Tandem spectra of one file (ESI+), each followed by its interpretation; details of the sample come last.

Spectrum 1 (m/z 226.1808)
226.1797:174[C13H24NO2+ precursor] 209.1532:119[C13H21O2+ (NH3 lost)] 191.1427:145[C13H19O+ (H2O + NH3 lost)] 173.1322:676[C13H17+ (2 H2O + NH3 lost)] 163.1479:219[C12H19+ (CH5NO2 lost)] 149.1323:160[C11H17+ (C2H7NO2 lost)] 147.1166:173[C11H15+ (C2H9NO2 lost)] 145.1010:124[C11H13+ (C2H11NO2 lost)] 131.0854:570[C10H11+ (C3H13NO2 lost)] 121.1011:241[C9H13+ (C4H11NO2 lost)] 111.0805:104[C7H11O+ (C6H13NO lost)] 109.1012:120[C8H13+ (C5H11NO2 lost)] 107.0855:577[C8H11+ (C5H13NO2 lost)] 105.0699:186[C8H9+ (C5H15NO2 lost)] 97.0648:177[C6H9O+ (C7H15NO lost)] 95.0856:907[C7H11+ (C6H13NO2 lost)] 93.0699:546[C7H9+ (C6H15NO2 lost)] 91.0543:322[C7H7+ (C6H17NO2 lost)] 83.0856:203[C6H11+ (C7H13NO2 lost)] 81.0699:999[C6H9+ (C7H15NO2 lost)] 79.0543:483[C6H7+ (C7H17NO2 lost)] 67.0543:273
What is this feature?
Level 3: related to the [M+H-H2O]+ ion of Brassylic acid, O=C(O)CCCCCCCCCCCC(=O)O, with +HN -O (-0.9840 Da). That gives C13H24NO2+. Suggests O replaced by NH (such as acid to amide). The scaffold is a hypothesis. Retention time: 0.5 min.

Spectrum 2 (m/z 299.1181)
299.1171:999[C20H15N2O+ precursor] 282.1145:63[C20H14N2+•] 282.0904:124[C20H12NO+ (NH3 lost)] 281.1062:60[C20H13N2+ (H2O lost)] 271.1219:115[C19H15N2+ (CO lost)] 271.0747:68 254.0958:69[C19H12N+ (CH3NO lost)] 183.0676:50[C12H9NO+•] 146.0598:212[C9H8NO+ (C11H7N lost)] 135.0802:175 132.0439:68[C8H6NO+ (C12H9N lost)] 129.0542:54 107.0854:195 85.1012:181 83.0489:72[C5H7O+] 71.0856:203 69.0335:98[C4H5O+]
Which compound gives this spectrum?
C20H15N2O+; most likely C20H14N2O as [M+H]+. No structure assigned. Retention time: 0.8 min.

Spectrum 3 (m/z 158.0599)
158.0598:908[C10H8NO+ precursor] 131.0490:79[C9H7O+ (HCN lost)] 130.0650:999[C9H8N+ (CO lost)] 104.0495:21 103.0542:291[C8H7+ (C2HNO lost)] 95.0491:26 80.0131:78[C4H2NO+ (C6H6 lost)] 77.0385:22
Which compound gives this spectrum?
Ion formula C10H8NO+; adduct and structure open. Retention time: 0.7 min.

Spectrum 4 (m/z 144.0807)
144.0806:999[C10H10N+ precursor] 128.0618:18[C10H8+•] 127.0541:118[C10H7+ (NH3 lost)] 126.0461:14[C10H6+•] 117.0697:115[C9H9+ (HCN lost)] 116.0619:11 115.0541:36[C9H7+ (CH3N lost)] 103.0541:14[C8H7+ (C2H3N lost)] 95.0492:20 91.0542:14[C7H7+ (C3H3N lost)] 77.0385:9[C6H5+ (C4H5N lost)]
What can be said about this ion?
Ion formula C10H10N+; adduct and structure open. Retention time: 0.6 min.

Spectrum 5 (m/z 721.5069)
721.5063:999[C44H70N2O4P+ precursor] 709.8505:53 663.4539:57[C42H64O4P+ (C2H6N2 lost)] 495.2648:73[C30H40O4P+] 453.1654:64 438.1958:72[C26H31O4P+•] 437.1938:91 307.3109:224[C20H39N2+] 236.7561:49 202.1067:99 142.9926:44 123.1165:74[C9H15+] 121.0161:47 102.0912:77[C5H12NO+] 84.0808:78[C5H10N+] 81.0698:82[C6H9+] 59.0604:69[C2H7N2+]
What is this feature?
Ion formula C44H70N2O4P+; adduct and structure open. This ion alone may not settle the call. Retention time: 0.7 min.

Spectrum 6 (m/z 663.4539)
663.4530:250[C42H64O4P+ precursor] 607.3903:607[C38H56O4P+ (C4H8 lost)] 551.3277:571[C34H48O4P+ (C8H16 lost)] 495.2652:999[C30H40O4P+ (C12H24 lost)] 439.2025:614[C26H32O4P+] 383.1400:470[C22H24O4P+] 327.0774:474 251.0463:33 55.0287:26
What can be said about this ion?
C42H63O4P, [M+H]+: Tris(2,4-di-tert-butylphenyl)phosphate or an isomer (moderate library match). c1(C(C)(C)C)ccc(OP(=O)(Oc2ccc(C(C)(C)C)cc2C(C)(C)C)Oc2ccc(C(C)(C)C)cc2C(C)(C)C)c(C(C)(C)C)c1. Belongs to Organic acids and derivatives > Organic phosphoric acids and derivatives. Retention time: 0.6 min.

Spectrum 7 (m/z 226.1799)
226.1798:271[C13H24NO2+ precursor] 191.1427:126[C13H19O+ (H2O + NH3 lost)] 180.1743:326[C12H22N+ (CH2O2 lost)] 173.1323:598[C13H17+ (2 H2O + NH3 lost)] 163.1477:313[C12H19+ (CH5NO2 lost)] 149.1322:211[C11H17+ (C2H7NO2 lost)] 131.0855:453[C10H11+ (C3H13NO2 lost)] 121.1011:352[C9H13+ (C4H11NO2 lost)] 120.9787:285 111.0803:123[C7H11O+ (C6H13NO lost)] 107.0856:542[C8H11+ (C5H13NO2 lost)] 105.0697:162[C8H9+ (C5H15NO2 lost)] 102.9681:423 97.0647:184[C6H9O+ (C7H15NO lost)] 95.0855:875[C7H11+ (C6H13NO2 lost)] 93.0699:541[C7H9+ (C6H15NO2 lost)] 91.0542:289[C7H7+ (C6H17NO2 lost)] 83.0856:339[C6H11+ (C7H13NO2 lost)] 81.0699:999[C6H9+ (C7H15NO2 lost)] 79.0542:603[C6H7+ (C7H17NO2 lost)] 69.0699:135[C5H9+ (C8H15NO2 lost)] 67.0543:280[C5H7+ (C8H17NO2 lost)]
What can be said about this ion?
Ion formula C13H24NO2+; adduct and structure open. Retention time: 0.7 min.

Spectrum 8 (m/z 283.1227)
283.1222:999[C20H15N2+ precursor] 281.1068:116 268.0987:8 267.1036:400[C20H13N+•] 266.0958:314[C20H12N+ (NH3 lost)] 265.0879:28 256.1114:33[C19H14N+ (HCN lost)] 254.0954:9 243.1038:11 239.0849:35[C19H11+ (CH4N2 lost)] 167.0727:48[C12H9N+•] 115.0541:23[C9H7+ (C11H8N2 lost)] 83.0854:8
Annotation?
C20H15N2+; most likely C20H14N2 as [M+H]+. No structure assigned. Retention time: 0.7 min.
Chance of each structure for C20H14N2 [M+H]+: Nc1cc2[nH]c3ccc4ccccc4c3c2c2ccccc12 0.31; perylene-3,9-diamine, Nc1ccc2c3cccc4c(N)ccc(c5cccc1c52)c43 0.05; c1ccc2c3c(ccc2c1)Nc1c(ccc2ccccc12)N3 0.03; other 0.61

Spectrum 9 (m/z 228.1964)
193.1584:105[C13H21O+ (H2O + NH3 lost)] 175.1479:337[C13H19+ (2 H2O + NH3 lost)] 151.1479:53[C11H19+ (C2H7NO2 lost)] 149.1323:45[C11H17+ (C2H9NO2 lost)] 147.1167:72[C11H15+ (C2H11NO2 lost)] 137.0960:48 133.1011:136[C10H13+ (C3H13NO2 lost)] 123.1168:58[C9H15+ (C4H11NO2 lost)] 119.0855:122[C9H11+ (C4H15NO2 lost)] 111.0805:49[C7H11O+ (C6H15NO lost)] 109.1012:477[C8H13+ (C5H13NO2 lost)] 107.0855:59[C8H11+ (C5H15NO2 lost)] 105.0699:67[C8H9+ (C5H17NO2 lost)] 97.1012:158[C7H13+ (C6H13NO2 lost)] 97.0648:59[C6H9O+ (C7H17NO lost)] 95.0856:999[C7H11+ (C6H15NO2 lost)] 93.0700:134[C7H9+ (C6H17NO2 lost)] 91.0543:78[C7H7+ (C6H19NO2 lost)] 83.0856:264[C6H11+ (C7H15NO2 lost)] 81.0699:488[C6H9+ (C7H17NO2 lost)] 79.0543:89[C6H7+ (C7H19NO2 lost)] 67.0543:201[C5H7+ (C8H19NO2 lost)]
Identity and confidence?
Ion formula C13H26NO2+; adduct and structure open. Class: Fatty Acyls. Retention time: 0.5 min.

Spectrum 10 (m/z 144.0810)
144.0807:999[C10H10N+ precursor] 128.0619:11 127.0540:131[C10H7+ (NH3 lost)] 126.0461:16[C10H6+•] 117.0697:115[C9H9+ (HCN lost)] 117.0654:15 116.0618:9 115.0541:30[C9H7+ (CH3N lost)] 105.0446:8 95.0491:15 91.0541:8[C7H7+ (C3H3N lost)]
Identity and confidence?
Ion formula C10H10N+; adduct and structure open. Class: Naphthalenes. Retention time: 0.8 min.

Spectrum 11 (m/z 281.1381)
161.0593:37 147.0649:40[C6H11O4+ (C9H10O lost)] 135.0803:896[C9H11O+ (C6H10O4 lost)] 133.0646:81[C9H9O+ (C6H12O4 lost)] 129.0544:82[C6H9O3+ (C9H12O2 lost)] 119.0855:88[C9H11+ (C6H10O5 lost)] 119.0600:28 111.0440:83[C6H7O2+ (C9H14O3 lost)] 109.0647:41[C7H9O+ (C8H12O4 lost)] 107.0855:999[C8H11+ (C7H10O5 lost)] 105.0698:107[C8H9+ (C7H12O5 lost)] 105.0335:28 99.0439:48[C5H7O2+ (C10H14O3 lost)] 91.0543:136[C7H7+ (C8H14O5 lost)] 91.0388:47[C3H7O3+ (C12H14O2 lost)] 87.0439:26 85.0284:117[C4H5O2+ (C11H16O3 lost)] 83.0491:113[C5H7O+ (C10H14O4 lost)] 81.0334:67[C5H5O+] 73.0647:30 73.0284:31 69.0335:293[C4H5O+]
Best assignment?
Ion formula C15H21O5+; adduct and structure open. Retention time: 0.7 min.
Chance of each structure for C15H22O6 [M+H-H2O]+: Cc1ccc(C2OC(CO)C(O)C(C(O)CO)O2)cc1C 0.27; Cc1ccc(C2OCC(O)C(C(O)C(O)CO)O2)cc1C 0.09; Cc1ccc(C2OCC(O)C(C(O)C(O)CO)O2)c(C)c1 0.07; other 0.57

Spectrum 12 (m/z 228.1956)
193.1583:111[C13H21O+ (H2O + NH3 lost)] 175.1478:309[C13H19+ (2 H2O + NH3 lost)] 151.1480:68[C11H19+ (C2H7NO2 lost)] 147.1166:72[C11H15+ (C2H11NO2 lost)] 133.1010:137[C10H13+ (C3H13NO2 lost)] 123.1167:55[C9H15+ (C4H11NO2 lost)] 119.0854:121[C9H11+ (C4H15NO2 lost)] 111.0803:52[C7H11O+ (C6H15NO lost)] 109.1012:447[C8H13+ (C5H13NO2 lost)] 107.0856:66[C8H11+ (C5H15NO2 lost)] 105.0699:66[C8H9+ (C5H17NO2 lost)] 97.1012:173[C7H13+ (C6H13NO2 lost)] 97.0648:61[C6H9O+ (C7H17NO lost)] 95.0855:999[C7H11+ (C6H15NO2 lost)] 93.0699:121[C7H9+ (C6H17NO2 lost)] 91.0542:84[C7H7+ (C6H19NO2 lost)] 85.0648:50[C5H9O+ (C8H17NO lost)] 83.0855:256[C6H11+ (C7H15NO2 lost)] 81.0699:490[C6H9+ (C7H17NO2 lost)] 79.0542:87[C6H7+ (C7H19NO2 lost)] 69.0699:90[C5H9+ (C8H17NO2 lost)] 67.0543:239[C5H7+ (C8H19NO2 lost)]
Best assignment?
Ion formula C13H26NO2+; adduct and structure open. Class: Fatty Acyls. Retention time: 0.6 min.

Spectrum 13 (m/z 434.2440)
417.2168:79[C26H29N2O3+ (NH3 lost)] 283.1436:32 282.1412:24 147.0651:22 137.0873:44 136.0836:208 135.0803:291[C9H11O+] 129.0545:27 121.0921:156 120.0888:614 119.0855:999[C9H11+] 111.0441:21 108.0889:87 107.0855:149[C8H11+] 91.0543:24 83.0492:21 69.0336:28
What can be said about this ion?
Ion C26H32N3O3+; neutral C26H31N3O3, RDBE 13; structure open. Retention time: 0.7 min.

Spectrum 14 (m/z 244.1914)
226.1797:275[C13H24NO2+ (H2O lost)] 209.1532:147[C13H21O2+ (H2O + NH3 lost)] 181.1584:539[C12H21O+ (CH5NO2 lost)] 173.1321:139[C13H17+ (H9NO3 lost)] 163.1479:844[C12H19+ (CH7NO3 lost)] 133.1010:169[C10H13+ (C3H13NO3 lost)] 131.0854:241[C10H11+ (C3H15NO3 lost)] 121.1011:534[C9H13+ (C4H13NO3 lost)] 111.0804:196[C7H11O+ (C6H15NO2 lost)] 109.1012:152[C8H13+ (C5H13NO3 lost)] 107.0855:586[C8H11+ (C5H15NO3 lost)] 105.0699:140[C8H9+ (C5H17NO3 lost)] 97.1012:700[C7H13+ (C6H13NO3 lost)] 97.0648:292[C6H9O+ (C7H17NO2 lost)] 95.0855:768[C7H11+ (C6H15NO3 lost)] 93.0699:493[C7H9+ (C6H17NO3 lost)] 91.0543:281[C7H7+ (C6H19NO3 lost)] 83.0855:870[C6H11+ (C7H15NO3 lost)] 81.0699:999[C6H9+ (C7H17NO3 lost)] 79.0543:415[C6H7+ (C7H19NO3 lost)] 69.0699:385[C5H9+ (C8H17NO3 lost)] 67.0543:259[C5H7+ (C8H19NO3 lost)]
Identity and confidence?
Ion formula C13H26NO3+; adduct and structure open. Retention time: 0.5 min.

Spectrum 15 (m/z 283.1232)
283.1222:999[C20H15N2+ precursor] 281.1066:98 268.0990:10 267.1035:392[C20H13N+•] 266.0957:314[C20H12N+ (NH3 lost)] 265.0883:33 256.1110:30[C19H14N+ (HCN lost)] 255.1030:9 254.0956:19[C19H12N+ (CH3N lost)] 239.0846:35[C19H11+ (CH4N2 lost)] 167.0729:45[C12H9N+•] 115.0543:28[C9H7+ (C11H8N2 lost)] 107.0851:10 89.0596:8
Annotation?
C20H15N2+; most likely C20H14N2 as [M+H]+. No structure assigned. Retention time: 0.8 min.
Chance of each structure for C20H14N2 [M+H]+: Nc1cc2[nH]c3ccc4ccccc4c3c2c2ccccc12 0.31; perylene-3,9-diamine, Nc1ccc2c3cccc4c(N)ccc(c5cccc1c52)c43 0.05; c1ccc2c3c(ccc2c1)Nc1c(ccc2ccccc12)N3 0.03; other 0.61

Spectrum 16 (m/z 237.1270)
237.1269:470[C17H17O+ precursor] 219.1163:20 159.0803:59[C11H11O+ (C6H6 lost)] 151.0752:23 149.0593:92 133.0647:66[C9H9O+ (C8H8 lost)] 131.0851:29 129.0696:24 121.0282:69 105.0698:202[C8H9+ (C9H8O lost)] 105.0332:27 103.0540:28 95.0490:21 91.0542:999[C7H7+ (C10H10O lost)] 79.0540:30
Annotation?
Ion formula C17H17O+; adduct and structure open. Retention time: 0.6 min.

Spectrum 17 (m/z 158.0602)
158.0598:914[C10H8NO+ precursor] 131.0491:73[C9H7O+ (HCN lost)] 130.0650:999[C9H8N+ (CO lost)] 104.0494:22 103.0542:316[C8H7+ (C2HNO lost)] 95.0493:41 80.0131:73[C4H2NO+ (C6H6 lost)] 77.0385:20
Identity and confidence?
Ion formula C10H8NO+; adduct and structure open. Retention time: 0.8 min.

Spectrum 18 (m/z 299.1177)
299.1171:999[C20H15N2O+ precursor] 283.0987:17 282.1144:77[C20H14N2+•] 282.0906:134[C20H12NO+ (NH3 lost)] 281.1068:65[C20H13N2+ (H2O lost)] 280.0986:8 271.1224:45[C19H15N2+ (CO lost)] 271.0754:15 254.0958:62[C19H12N+ (CH3NO lost)] 183.0676:45[C12H9NO+•] 168.0803:9[C12H10N+ (C8H5NO lost)] 156.0806:15[C11H10N+ (C9H5NO lost)] 154.0650:21[C11H8N+ (C9H7NO lost)] 146.0598:200[C9H8NO+ (C11H7N lost)] 135.0803:15 132.0443:79[C8H6NO+ (C12H9N lost)] 130.0650:16[C9H8N+ (C11H7NO lost)] 129.0332:10[C9H5O+ (C11H10N2 lost)] 128.0489:8 107.0855:16 104.0494:14[C7H6N+ (C13H9NO lost)] 69.0336:11[C4H5O+]
Identity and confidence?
C20H15N2O+; most likely C20H14N2O as [M+H]+. No structure assigned. Retention time: 0.6 min.

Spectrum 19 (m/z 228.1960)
193.1585:136[C13H21O+ (H2O + NH3 lost)] 175.1478:346[C13H19+ (2 H2O + NH3 lost)] 149.1323:63[C11H17+ (C2H9NO2 lost)] 147.1165:79[C11H15+ (C2H11NO2 lost)] 137.0959:67 133.1011:138[C10H13+ (C3H13NO2 lost)] 119.0855:92[C9H11+ (C4H15NO2 lost)] 109.1012:447[C8H13+ (C5H13NO2 lost)] 107.0853:73[C8H11+ (C5H15NO2 lost)] 105.0696:85[C8H9+ (C5H17NO2 lost)] 104.9920:57 97.1012:159[C7H13+ (C6H13NO2 lost)] 97.0646:55[C6H9O+ (C7H17NO lost)] 95.0856:999[C7H11+ (C6H15NO2 lost)] 93.0700:165[C7H9+ (C6H17NO2 lost)] 91.0541:58[C7H7+ (C6H19NO2 lost)] 85.0646:68[C5H9O+ (C8H17NO lost)] 83.0855:235[C6H11+ (C7H15NO2 lost)] 81.0699:538[C6H9+ (C7H17NO2 lost)] 79.0542:91[C6H7+ (C7H19NO2 lost)] 69.0698:74[C5H9+ (C8H17NO2 lost)] 67.0543:301[C5H7+ (C8H19NO2 lost)]
Which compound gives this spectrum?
Ion formula C13H26NO2+; adduct and structure open. Class: Fatty Acyls. Retention time: 0.8 min.

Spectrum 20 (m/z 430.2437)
430.2426:576[C21H36NO8+ precursor] 298.2003:23 242.1380:44[C12H20NO4+ (C9H16O4 lost)] 216.1226:999[C10H18NO4+] 176.0915:32 159.0649:346[C7H11O4+] 123.1167:223[C9H15+] 119.0855:59[C9H11+] 115.0389:152[C5H7O3+] 102.0913:111[C5H12NO+] 99.0440:113[C5H7O2+] 95.0855:21 84.0808:80[C5H10N+] 81.0699:110[C6H9+]
What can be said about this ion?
Ion formula C21H36NO8+; adduct and structure open. Class: Carboxylic acids and derivatives. Retention time: 0.6 min.

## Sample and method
Acquired on: Thermo Fusion
Material: metabolite standards
Method: positive ion mode
Run type: standard
Title: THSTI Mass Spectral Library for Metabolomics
Keywords: metabolomics, standards
